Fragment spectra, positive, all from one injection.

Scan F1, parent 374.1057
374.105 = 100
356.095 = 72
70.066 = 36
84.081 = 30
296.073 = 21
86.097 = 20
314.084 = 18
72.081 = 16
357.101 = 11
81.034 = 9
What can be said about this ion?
Likely formula C13H21NO10 ([M+Na]+, ion C13H21NNaO10+). Estimated probability 0.92. Observed at 118 s.
Structure candidates for C13H21NO10 [M+Na]+, most likely first: N-Acetyl-9-O-acetylneuraminic acid, CC(=O)NC1C(O)CC(O)(C(=O)O)OC1C(O)C(O)COC(C)=O 0.16; CC(=O)NC1C(OC(C)=O)CC(O)(C(=O)O)OC1C(O)C(O)CO 0.14; 7-O-Acetyl-N-acetylneuraminic acid, CC(=O)NC1C(O)CC(O)(C(=O)O)OC1C(OC(C)=O)C(O)CO 0.07; CC(=O)NC1C(O)CC(O)(C(=O)O)OC1C(O)C(CO)OC(C)=O 0.04; not listed 0.59
Assigned peaks: 374.105 = precursor; 356.095 = C13H19NNaO9+ (H2O lost); 314.084 = C11H17NNaO8+ (C2H4O2 lost); 86.097 = C5H12N+; 84.081 = C5H10N+; 81.034 = C5H5O+; 72.081 = C4H10N+; 70.066 = C4H8N+

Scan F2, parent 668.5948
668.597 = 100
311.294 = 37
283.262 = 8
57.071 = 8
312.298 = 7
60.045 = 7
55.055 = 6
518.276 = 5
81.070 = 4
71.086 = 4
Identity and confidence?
Lipid Cer 42:3;O2 (C42H79NO3, [M+Na]+); chains and positions are not fixed. Another ion of the same compound would help confirm this. Estimated probability 0.92. Observed at 305 s.
Assigned peaks: 668.597 = precursor; 311.294 = C20H39O2+; 81.070 = C6H9+; 71.086 = C5H11+; 60.045 = C2H6NO+; 57.071 = C4H9+; 55.055 = C4H7+

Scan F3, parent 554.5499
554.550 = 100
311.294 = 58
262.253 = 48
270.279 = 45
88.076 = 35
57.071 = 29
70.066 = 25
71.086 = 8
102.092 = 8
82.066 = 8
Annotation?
Ion formula C35H72NO3+; adduct and structure open. Estimated probability 0.99. Observed at 278 s.
Assigned peaks: 554.550 = precursor; 311.294 = C20H39O2+; 270.279 = C17H36NO+; 262.253 = C18H32N+; 71.086 = C5H11+; 57.071 = C4H9+

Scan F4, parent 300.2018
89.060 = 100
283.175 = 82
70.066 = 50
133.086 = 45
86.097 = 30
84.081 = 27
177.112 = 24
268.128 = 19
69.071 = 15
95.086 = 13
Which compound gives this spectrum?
Ion formula C12H30NO7+; adduct and structure open. Estimated probability 1.00. Observed at 125 s.
Assigned peaks: 283.175 = C12H27O7+ (NH3 lost); 133.086 = C6H13O3+; 95.086 = C7H11+; 89.060 = C4H9O2+; 69.071 = C5H9+

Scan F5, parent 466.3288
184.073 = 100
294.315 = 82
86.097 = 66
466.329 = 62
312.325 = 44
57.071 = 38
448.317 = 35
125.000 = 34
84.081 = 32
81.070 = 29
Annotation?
Ion formula C23H49NO6P+; adduct and structure open. Class: Glycerophospholipids. Estimated probability 0.98. Observed at 192 s.
Assigned peaks: 466.329 = precursor; 294.315 = C20H40N+; 184.073 = C5H15NO4P+; 125.000 = C2H6O4P+; 86.097 = C5H12N+; 84.081 = C5H10N+; 81.070 = C6H9+; 57.071 = C4H9+

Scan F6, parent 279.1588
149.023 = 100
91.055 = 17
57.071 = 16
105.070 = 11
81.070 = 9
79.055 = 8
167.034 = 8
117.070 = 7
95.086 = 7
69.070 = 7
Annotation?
Likely formula C16H22O4 ([M+H]+, ion C16H23O4+). Estimated probability 1.00. Observed at 4 s.
Structure candidates for C16H22O4 [M+H]+, most likely first: Dibutyl phthalate, CCCCOC(=O)c1ccccc1C(=O)OCCCC 0.20; Diisobutyl phthalate, CC(C)COC(=O)c1ccccc1C(=O)OCC(C)C 0.06; MEHP, CCCCC(CC)COC(=O)c1ccccc1C(=O)O 0.05; Octyl hydrogen phthalate, CCCCCCCCOC(=O)c1ccccc1C(=O)O 0.04; (6-acetyloxy-6-phenylhexyl) acetate, CC(=O)OCCCCCC(OC(C)=O)c1ccccc1 0.03; not listed 0.62
Assigned peaks: 167.034 = C8H7O4+; 149.023 = C8H5O3+; 117.070 = C9H9+; 105.070 = C8H9+; 95.086 = C7H11+; 91.055 = C7H7+; 81.070 = C6H9+; 79.055 = C6H7+; 69.070 = C5H9+; 57.071 = C4H9+

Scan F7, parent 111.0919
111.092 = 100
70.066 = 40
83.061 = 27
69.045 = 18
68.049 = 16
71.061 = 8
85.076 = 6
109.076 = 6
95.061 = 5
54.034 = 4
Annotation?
Ion formula C6H11N2+; adduct and structure open. Estimated probability 1.00. Observed at 317 s.
Assigned peaks: 111.092 = precursor; 95.061 = C5H7N2+ (CH4 lost); 85.076 = C4H9N2+ (C2H2 lost); 83.061 = C4H7N2+ (C2H4 lost); 71.061 = C3H7N2+ (C3H4 lost); 70.066 = C4H8N+ (C2H3N lost); 69.045 = C3H5N2+ (C3H6 lost); 68.049 = C4H6N+ (C2H5N lost); 54.034 = C3H4N+ (C3H7N lost)

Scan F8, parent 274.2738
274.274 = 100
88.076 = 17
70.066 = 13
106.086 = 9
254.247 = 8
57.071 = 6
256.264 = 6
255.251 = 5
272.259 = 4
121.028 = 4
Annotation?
Ion formula C16H36NO2+; adduct and structure open. Estimated probability 1.00. Observed at 334 s.
Assigned peaks: 274.274 = precursor; 256.264 = C16H34NO+ (H2O lost); 57.071 = C4H9+

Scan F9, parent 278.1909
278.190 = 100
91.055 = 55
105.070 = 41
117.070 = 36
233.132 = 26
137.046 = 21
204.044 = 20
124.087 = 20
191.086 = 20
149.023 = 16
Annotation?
Ion formula C20H24N+; adduct and structure open. Class: Dibenzocycloheptenes. Estimated probability 1.00. Observed at 151 s.
Assigned peaks: 278.190 = precursor; 233.132 = C18H17+ (C2H7N lost); 191.086 = C15H11+ (C5H13N lost); 117.070 = C9H9+; 105.070 = C8H9+; 91.055 = C7H7+

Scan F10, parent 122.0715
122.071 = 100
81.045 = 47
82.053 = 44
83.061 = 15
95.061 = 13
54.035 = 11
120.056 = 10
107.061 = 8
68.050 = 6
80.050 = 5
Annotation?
Ion formula C6H8N3+; adduct and structure open. Estimated probability 0.99. Observed at 305 s.
Assigned peaks: 122.071 = precursor; 95.061 = C5H7N2+ (HCN lost); 83.061 = C4H7N2+ (C2HN lost); 81.045 = C4H5N2+ (C2H3N lost); 80.050 = C5H6N+ (CH2N2 lost); 68.050 = C4H6N+ (C2H2N2 lost); 54.035 = C3H4N+ (C3H4N2 lost)

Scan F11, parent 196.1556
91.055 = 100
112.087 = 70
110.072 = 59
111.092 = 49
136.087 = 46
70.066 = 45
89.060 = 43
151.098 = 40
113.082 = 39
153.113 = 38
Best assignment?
Ion formula C9H18N5+; adduct and structure open. Another ion of the same compound would help confirm this. Estimated probability 0.97. Observed at 261 s.
Assigned peaks: 153.113 = C7H13N4+ (C2H5N lost); 151.098 = C7H11N4+ (C2H7N lost); 136.087 = C7H10N3+ (C2H8N2 lost); 113.082 = C4H9N4+ (C5H9N lost); 112.087 = C5H10N3+ (C4H8N2 lost); 111.092 = C6H11N2+ (C3H7N3 lost); 110.072 = C5H8N3+ (C4H10N2 lost); 70.066 = C4H8N+

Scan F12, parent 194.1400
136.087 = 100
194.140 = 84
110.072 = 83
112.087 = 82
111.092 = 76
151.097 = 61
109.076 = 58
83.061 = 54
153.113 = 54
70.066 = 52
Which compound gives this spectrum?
Ion formula probably C9H16N5+. Estimated probability 0.57. Observed at 302 s.
Assigned peaks: 194.140 = precursor; 153.113 = C7H13N4+ (C2H3N lost); 151.097 = C7H11N4+ (C2H5N lost); 136.087 = C7H10N3+ (C2H6N2 lost); 112.087 = C5H10N3+ (C4H6N2 lost); 111.092 = C6H11N2+ (C3H5N3 lost); 110.072 = C5H8N3+ (C4H8N2 lost); 109.076 = C6H9N2+ (C3H7N3 lost); 83.061 = C4H7N2+; 70.066 = C4H8N+

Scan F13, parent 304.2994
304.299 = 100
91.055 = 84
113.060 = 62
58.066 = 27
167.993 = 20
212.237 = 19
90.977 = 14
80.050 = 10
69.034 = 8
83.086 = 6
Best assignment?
Benzododecinium, CCCCCCCCCCCC[N+](C)(C)Cc1ccccc1 or a close isomer (C21H38N, [M]+). Estimated probability 0.95. Observed at 335 s.
Structure candidates for C21H38N [M]+, most likely first: Benzododecinium, CCCCCCCCCCCC[N+](C)(C)Cc1ccccc1 0.95; not listed 0.05
Assigned peaks: 304.299 = precursor; 212.237 = C14H30N+ (C7H8 lost); 91.055 = C7H7+; 83.086 = C6H11+; 80.050 = C5H6N+; 58.066 = C3H8N+

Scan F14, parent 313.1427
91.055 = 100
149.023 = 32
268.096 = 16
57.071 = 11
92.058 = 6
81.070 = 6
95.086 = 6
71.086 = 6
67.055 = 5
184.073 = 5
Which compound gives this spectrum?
Ion formula C19H21O4+; adduct and structure open. Estimated probability 1.00. Observed at 180 s.
Assigned peaks: 149.023 = C8H5O3+; 95.086 = C7H11+; 91.055 = C7H7+; 81.070 = C6H9+; 71.086 = C5H11+; 67.055 = C5H7+; 57.071 = C4H9+

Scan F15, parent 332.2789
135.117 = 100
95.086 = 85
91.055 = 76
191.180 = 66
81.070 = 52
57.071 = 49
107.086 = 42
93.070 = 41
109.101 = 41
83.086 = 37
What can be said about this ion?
Ion formula C18H38NO4+; adduct and structure open. Estimated probability 0.91. Observed at 208 s.
Assigned peaks: 135.117 = C10H15+; 109.101 = C8H13+; 107.086 = C8H11+; 95.086 = C7H11+; 93.070 = C7H9+; 91.055 = C7H7+; 83.086 = C6H11+; 81.070 = C6H9+; 57.071 = C4H9+

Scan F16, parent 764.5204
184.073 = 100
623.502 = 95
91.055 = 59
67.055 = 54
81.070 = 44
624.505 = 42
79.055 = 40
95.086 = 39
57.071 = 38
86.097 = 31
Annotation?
Ion formula C43H75NO8P+; adduct and structure open. Estimated probability 1.00. Observed at 238 s.
Assigned peaks: 184.073 = C5H15NO4P+; 95.086 = C7H11+; 91.055 = C7H7+; 86.097 = C5H12N+; 81.070 = C6H9+; 79.055 = C6H7+; 67.055 = C5H7+; 57.071 = C4H9+

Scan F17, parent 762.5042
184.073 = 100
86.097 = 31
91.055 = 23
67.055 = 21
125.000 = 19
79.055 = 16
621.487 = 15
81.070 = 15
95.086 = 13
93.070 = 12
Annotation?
Ion formula C41H74NNaO8P+; adduct and structure open. Class: Glycerophospholipids. Another ion of the same compound would help confirm this. Estimated probability 0.98. Observed at 217 s.
Assigned peaks: 95.086 = C7H11+; 93.070 = C7H9+; 91.055 = C7H7+; 86.097 = C5H12N+; 81.070 = C6H9+; 79.055 = C6H7+; 67.055 = C5H7+

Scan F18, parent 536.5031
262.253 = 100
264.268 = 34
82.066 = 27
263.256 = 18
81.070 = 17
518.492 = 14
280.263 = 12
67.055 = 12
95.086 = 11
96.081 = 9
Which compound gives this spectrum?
Level 3: Cer 34:2;O2 | C34H65NO3 | [M+H]+. Observed at 228 s.
Assigned peaks: 518.492 = C34H64NO2+ (H2O lost); 280.263 = C18H34NO+; 262.253 = C18H32N+; 96.081 = C6H10N+; 95.086 = C7H11+; 82.066 = C5H8N+; 81.070 = C6H9+; 67.055 = C5H7+

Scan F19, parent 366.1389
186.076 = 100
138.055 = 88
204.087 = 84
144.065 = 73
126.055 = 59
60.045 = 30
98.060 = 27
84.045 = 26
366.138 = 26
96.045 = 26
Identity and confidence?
Ion formula C14H24NO10+; adduct and structure open. Class: Organooxygen compounds. Estimated probability 1.00. Observed at 339 s.
Assigned peaks: 366.138 = precursor; 204.087 = C8H14NO5+; 186.076 = C8H12NO4+; 144.065 = C6H10NO3+; 138.055 = C7H8NO2+; 126.055 = C6H8NO2+; 98.060 = C5H8NO+; 96.045 = C5H6NO+; 84.045 = C4H6NO+; 60.045 = C2H6NO+

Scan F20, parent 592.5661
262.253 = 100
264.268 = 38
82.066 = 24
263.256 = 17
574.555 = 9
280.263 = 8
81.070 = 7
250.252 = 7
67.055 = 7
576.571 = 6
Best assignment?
[M+H]+ of Cer 38:2;O2, C38H73NO3 (rule-based lipid annotation). Only the total of carbons and double bonds is known. Observed at 275 s.
Assigned peaks: 574.555 = C38H72NO2+ (H2O lost); 264.268 = C18H34N+; 262.253 = C18H32N+; 82.066 = C5H8N+; 81.070 = C6H9+; 67.055 = C5H7+

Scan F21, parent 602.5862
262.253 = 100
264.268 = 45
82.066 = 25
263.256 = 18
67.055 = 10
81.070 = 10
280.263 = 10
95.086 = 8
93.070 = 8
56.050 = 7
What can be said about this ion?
Lipid: Cer 40:2;O2 (C40H77NO3, [M+H-H2O]+). Only the total of carbons and double bonds is known. Observed at 291 s.
Assigned peaks: 280.263 = C18H34NO+; 264.268 = C18H34N+; 262.253 = C18H32N+; 95.086 = C7H11+; 93.070 = C7H9+; 82.066 = C5H8N+; 81.070 = C6H9+; 67.055 = C5H7+; 56.050 = C3H6N+

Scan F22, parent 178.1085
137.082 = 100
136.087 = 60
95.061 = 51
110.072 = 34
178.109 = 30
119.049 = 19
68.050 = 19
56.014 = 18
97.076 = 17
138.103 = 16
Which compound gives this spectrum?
Ion formula C8H12N5+; adduct and structure open. Estimated probability 1.00. Observed at 245 s.
Assigned peaks: 178.109 = precursor; 138.103 = C7H12N3+ (CN2 lost); 137.082 = C6H9N4+ (C2H3N lost); 136.087 = C7H10N3+ (CH2N2 lost); 110.072 = C5H8N3+ (C3H4N2 lost); 97.076 = C5H9N2+ (C3H3N3 lost); 95.061 = C5H7N2+ (C3H5N3 lost); 68.050 = C4H6N+

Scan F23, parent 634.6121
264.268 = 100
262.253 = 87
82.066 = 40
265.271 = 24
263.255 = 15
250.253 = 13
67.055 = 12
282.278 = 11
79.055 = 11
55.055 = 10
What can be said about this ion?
Level 3: Cer 41:2;O2 | C41H79NO3 | [M+H]+. Observed at 316 s.
Assigned peaks: 264.268 = C18H34N+; 262.253 = C18H32N+; 250.253 = C17H32N+; 82.066 = C5H8N+; 79.055 = C6H7+; 67.055 = C5H7+; 55.055 = C4H7+

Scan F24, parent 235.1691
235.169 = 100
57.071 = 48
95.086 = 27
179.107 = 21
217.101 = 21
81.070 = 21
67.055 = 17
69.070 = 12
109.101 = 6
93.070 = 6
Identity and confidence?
Likely formula C15H22O2 ([M+H]+, ion C15H23O2+). Estimated probability 0.95. Observed at 4 s.
Structure candidates for C15H22O2 [M+H]+, most likely first: 3,5-Ditert-butyl-4-hydroxybenzaldehyde, CC(C)(C)c1cc(C=O)cc(C(C)(C)C)c1O 0.11; 3,5-Di-tert-butylsalicylaldehyde, CC(C)(C)c1cc(C=O)c(O)c(C(C)(C)C)c1 0.11; 3,5-Di-tert-butylbenzoic acid, CC(C)(C)c1cc(C(=O)O)cc(C(C)(C)C)c1 0.04; not listed 0.74
Assigned peaks: 235.169 = precursor; 179.107 = C11H15O2+ (C4H8 lost); 109.101 = C8H13+; 95.086 = C7H11+; 93.070 = C7H9+; 81.070 = C6H9+; 69.070 = C5H9+; 67.055 = C5H7+; 57.071 = C4H9+

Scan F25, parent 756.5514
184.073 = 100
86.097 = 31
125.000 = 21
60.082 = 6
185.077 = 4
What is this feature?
PC 34:3, C42H78NO8P, [M+H]+; phosphatidylcholine by its class-specific fragments. Observed at 223 s.
Assigned peaks: 184.073 = C5H15NO4P+; 125.000 = C2H6O4P+; 86.097 = C5H12N+; 60.082 = C3H10N+

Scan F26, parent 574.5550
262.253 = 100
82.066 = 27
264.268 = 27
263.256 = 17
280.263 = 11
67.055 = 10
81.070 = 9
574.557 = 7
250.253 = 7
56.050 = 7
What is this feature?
Ion formula C38H72NO2+; adduct and structure open. Estimated probability 1.00. Observed at 270 s.
Assigned peaks: 574.557 = precursor; 280.263 = C18H34NO+; 264.268 = C18H34N+; 262.253 = C18H32N+; 250.253 = C17H32N+; 82.066 = C5H8N+; 81.070 = C6H9+; 67.055 = C5H7+; 56.050 = C3H6N+

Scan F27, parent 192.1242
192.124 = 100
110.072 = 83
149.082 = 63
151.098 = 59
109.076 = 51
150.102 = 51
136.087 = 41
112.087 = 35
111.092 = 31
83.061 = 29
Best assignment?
Ion formula C9H14N5+; adduct and structure open. Estimated probability 0.96. Observed at 269 s.
Assigned peaks: 192.124 = precursor; 151.098 = C7H11N4+ (C2H3N lost); 150.102 = C8H12N3+ (CH2N2 lost); 149.082 = C7H9N4+ (C2H5N lost); 136.087 = C7H10N3+ (C2H4N2 lost); 112.087 = C5H10N3+ (C4H4N2 lost); 111.092 = C6H11N2+ (C3H3N3 lost); 110.072 = C5H8N3+ (C4H6N2 lost); 109.076 = C6H9N2+ (C3H5N3 lost); 83.061 = C4H7N2+

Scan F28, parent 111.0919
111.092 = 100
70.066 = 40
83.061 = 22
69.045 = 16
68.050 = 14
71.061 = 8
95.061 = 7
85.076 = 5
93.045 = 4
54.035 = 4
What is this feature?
Ion formula C6H11N2+; adduct and structure open. Estimated probability 1.00. Observed at 294 s.
Assigned peaks: 111.092 = precursor; 95.061 = C5H7N2+ (CH4 lost); 85.076 = C4H9N2+ (C2H2 lost); 83.061 = C4H7N2+ (C2H4 lost); 71.061 = C3H7N2+ (C3H4 lost); 70.066 = C4H8N+ (C2H3N lost); 69.045 = C3H5N2+ (C3H6 lost); 68.050 = C4H6N+ (C2H5N lost); 54.035 = C3H4N+ (C3H7N lost)

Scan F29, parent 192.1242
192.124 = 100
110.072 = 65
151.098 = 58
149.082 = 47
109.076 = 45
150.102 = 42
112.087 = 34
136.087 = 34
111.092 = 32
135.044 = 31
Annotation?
Ion formula C9H14N5+; adduct and structure open. Estimated probability 0.96. Observed at 247 s.
Assigned peaks: 192.124 = precursor; 151.098 = C7H11N4+ (C2H3N lost); 150.102 = C8H12N3+ (CH2N2 lost); 149.082 = C7H9N4+ (C2H5N lost); 136.087 = C7H10N3+ (C2H4N2 lost); 112.087 = C5H10N3+ (C4H4N2 lost); 111.092 = C6H11N2+ (C3H3N3 lost); 110.072 = C5H8N3+ (C4H6N2 lost); 109.076 = C6H9N2+ (C3H5N3 lost)

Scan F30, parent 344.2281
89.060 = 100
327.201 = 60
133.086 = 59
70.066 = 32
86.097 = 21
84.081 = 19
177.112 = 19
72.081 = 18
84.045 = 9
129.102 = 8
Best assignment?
Ion formula C14H34NO8+; adduct and structure open. Estimated probability 1.00. Observed at 128 s.
Assigned peaks: 327.201 = C14H31O8+ (NH3 lost); 177.112 = C8H17O4+; 133.086 = C6H13O3+; 89.060 = C4H9O2+

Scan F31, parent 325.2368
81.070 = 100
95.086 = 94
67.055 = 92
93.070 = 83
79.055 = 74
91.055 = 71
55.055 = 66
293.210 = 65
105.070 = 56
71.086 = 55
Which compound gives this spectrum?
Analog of Oxandrolone (CC12COC(=O)CC1CCC1C2CCC2(C)C1CCC2(C)O); mass difference +18.0106, +H2O. 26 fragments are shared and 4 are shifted. Ion formula C19H33O4+. Treat the relationship as a lead only. Observed at 166 s.
Assigned peaks: 105.070 = C8H9+; 95.086 = C7H11+; 93.070 = C7H9+; 91.055 = C7H7+; 81.070 = C6H9+; 79.055 = C6H7+; 67.055 = C5H7+; 55.055 = C4H7+

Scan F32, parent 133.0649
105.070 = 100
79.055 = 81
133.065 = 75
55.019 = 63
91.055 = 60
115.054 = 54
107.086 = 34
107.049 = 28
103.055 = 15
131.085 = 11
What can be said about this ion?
Likely formula C9H8O ([M+H]+, ion C9H9O+). Estimated probability 0.72. Observed at 7 s.
Structure candidates for C9H8O [M+H]+, most likely first: cinnamaldehyde, O=CC=Cc1ccccc1 0.11; 4H-1-Benzopyran, C1=COc2ccccc2C1 0.06; not listed 0.83
Assigned peaks: 133.065 = precursor; 115.054 = C9H7+ (H2O lost); 107.049 = C7H7O+ (C2H2 lost); 105.070 = C8H9+ (CO lost); 103.055 = C8H7+ (CH2O lost); 91.055 = C7H7+ (C2H2O lost); 79.055 = C6H7+ (C3H2O lost); 55.019 = C3H3O+ (C6H6 lost)

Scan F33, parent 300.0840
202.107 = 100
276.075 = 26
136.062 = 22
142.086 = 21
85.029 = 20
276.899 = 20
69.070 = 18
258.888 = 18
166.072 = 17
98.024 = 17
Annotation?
Likely formula C9H18NO8P ([M+H]+, ion C9H19NO8P+). Estimated probability 0.92. Observed at 41 s.
Structure candidates for C9H18NO8P [M+H]+, most likely first: Phosphopantothenic acid, CC(C)(COP(=O)(O)O)C(O)C(=O)NCCC(=O)O 0.46; not listed 0.54
Assigned peaks: 202.107 = C9H16NO4+ (H3PO4 lost); 166.072 = C5H12NO5+; 142.086 = C7H12NO2+; 98.024 = C4H4NO2+; 85.029 = C4H5O2+; 69.070 = C5H9+

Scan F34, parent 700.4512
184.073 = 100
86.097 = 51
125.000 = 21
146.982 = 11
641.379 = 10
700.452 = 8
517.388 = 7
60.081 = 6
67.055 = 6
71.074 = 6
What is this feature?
Ion formula C35H68NNaO9P+; adduct and structure open. Another ion of the same compound would help confirm this. Estimated probability 0.95. Observed at 192 s.
Assigned peaks: 700.452 = precursor; 641.379 = C32H59NaO9P+ (C3H9N lost); 146.982 = C2H5NaO4P+; 86.097 = C5H12N+; 67.055 = C5H7+; 60.081 = C3H10N+

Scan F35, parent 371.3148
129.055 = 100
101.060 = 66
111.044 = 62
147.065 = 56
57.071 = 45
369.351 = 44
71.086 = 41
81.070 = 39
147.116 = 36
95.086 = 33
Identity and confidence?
Likely formula C22H42O4 ([M+H]+, ion C22H43O4+). Estimated probability 1.00. Observed at 222 s.
Structure candidates for C22H42O4 [M+H]+, most likely first: Di(2-ethylhexyl) adipate, CCCCC(CC)COC(=O)CCCCC(=O)OCC(CC)CCCC 0.48; 6-hexadecan-8-yloxy-6-oxohexanoic acid, CCCCCCCCC(CCCCCCC)OC(=O)CCCCC(=O)O 0.04; 6-(2-hexyldecoxy)-6-oxohexanoic acid, CCCCCCCCC(CCCCCC)COC(=O)CCCCC(=O)O 0.04; Dioctyl adipate, CCCCCCCCOC(=O)CCCCC(=O)OCCCCCCCC 0.03; not listed 0.41
Assigned peaks: 147.116 = C11H15+; 147.065 = C6H11O4+; 129.055 = C6H9O3+; 111.044 = C6H7O2+; 101.060 = C5H9O2+; 95.086 = C7H11+; 81.070 = C6H9+; 71.086 = C5H11+; 57.071 = C4H9+

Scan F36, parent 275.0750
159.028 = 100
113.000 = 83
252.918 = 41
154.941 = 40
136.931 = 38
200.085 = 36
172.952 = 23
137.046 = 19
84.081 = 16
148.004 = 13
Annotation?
Likely formula C10H12N4O4 ([M+Na]+, ion C10H12N4NaO4+). Estimated probability 0.95. Observed at 21 s.
Structure candidates for C10H12N4O4 [M+Na]+, most likely first: Deoxyinosine, O=c1[nH]cnc2c1ncn2C1CC(O)C(CO)O1 0.24; not listed 0.76
Assigned peaks: 159.028 = C5H4N4NaO+; 137.046 = C5H5N4O+; 84.081 = C5H10N+

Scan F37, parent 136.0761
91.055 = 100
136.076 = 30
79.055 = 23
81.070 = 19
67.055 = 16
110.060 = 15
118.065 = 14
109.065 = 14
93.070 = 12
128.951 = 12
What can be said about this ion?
Ion formula C8H10NO+; adduct and structure open. Estimated probability 1.00. Observed at 140 s.
Assigned peaks: 136.076 = precursor; 118.065 = C8H8N+ (H2O lost); 110.060 = C6H8NO+ (C2H2 lost); 109.065 = C7H9O+ (HCN lost); 93.070 = C7H9+ (HNCO lost); 91.055 = C7H7+ (CH3NO lost); 81.070 = C6H9+ (C2HNO lost); 79.055 = C6H7+ (C2H3NO lost); 67.055 = C5H7+ (C3H3NO lost)

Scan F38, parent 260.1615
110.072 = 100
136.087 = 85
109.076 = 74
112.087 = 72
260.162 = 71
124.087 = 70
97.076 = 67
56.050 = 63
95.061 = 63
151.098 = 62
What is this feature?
Ion formula C12H18N7+; adduct and structure open. Another ion of the same compound would help confirm this. Estimated probability 0.95. Observed at 317 s.
Assigned peaks: 260.162 = precursor; 151.098 = C7H11N4+; 136.087 = C7H10N3+; 124.087 = C6H10N3+; 112.087 = C5H10N3+; 110.072 = C5H8N3+; 109.076 = C6H9N2+; 97.076 = C5H9N2+; 95.061 = C5H7N2+; 56.050 = C3H6N+

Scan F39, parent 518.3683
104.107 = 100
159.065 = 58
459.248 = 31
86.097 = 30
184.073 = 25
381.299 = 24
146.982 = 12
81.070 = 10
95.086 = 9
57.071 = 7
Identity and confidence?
Ion formula C27H52NO8+; adduct and structure open. Estimated probability 0.99. Observed at 201 s.
Assigned peaks: 381.299 = C23H41O4+; 184.073 = C9H12O4+•; 159.065 = C7H11O4+; 95.086 = C7H11+; 81.070 = C6H9+; 57.071 = C4H9+

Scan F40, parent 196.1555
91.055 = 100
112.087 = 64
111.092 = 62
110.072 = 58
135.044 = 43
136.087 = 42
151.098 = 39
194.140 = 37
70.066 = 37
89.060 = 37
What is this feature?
Ion formula C9H18N5+; adduct and structure open. Another ion of the same compound would help confirm this. Estimated probability 0.97. Observed at 239 s.
Assigned peaks: 151.098 = C7H11N4+ (C2H7N lost); 136.087 = C7H10N3+ (C2H8N2 lost); 112.087 = C5H10N3+ (C4H8N2 lost); 111.092 = C6H11N2+ (C3H7N3 lost); 110.072 = C5H8N3+ (C4H10N2 lost); 70.066 = C4H8N+

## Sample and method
MS platform: Q Exactive
Method: C8 column, positive mode, Q Exactive
Run type: pooled QC
Dataset: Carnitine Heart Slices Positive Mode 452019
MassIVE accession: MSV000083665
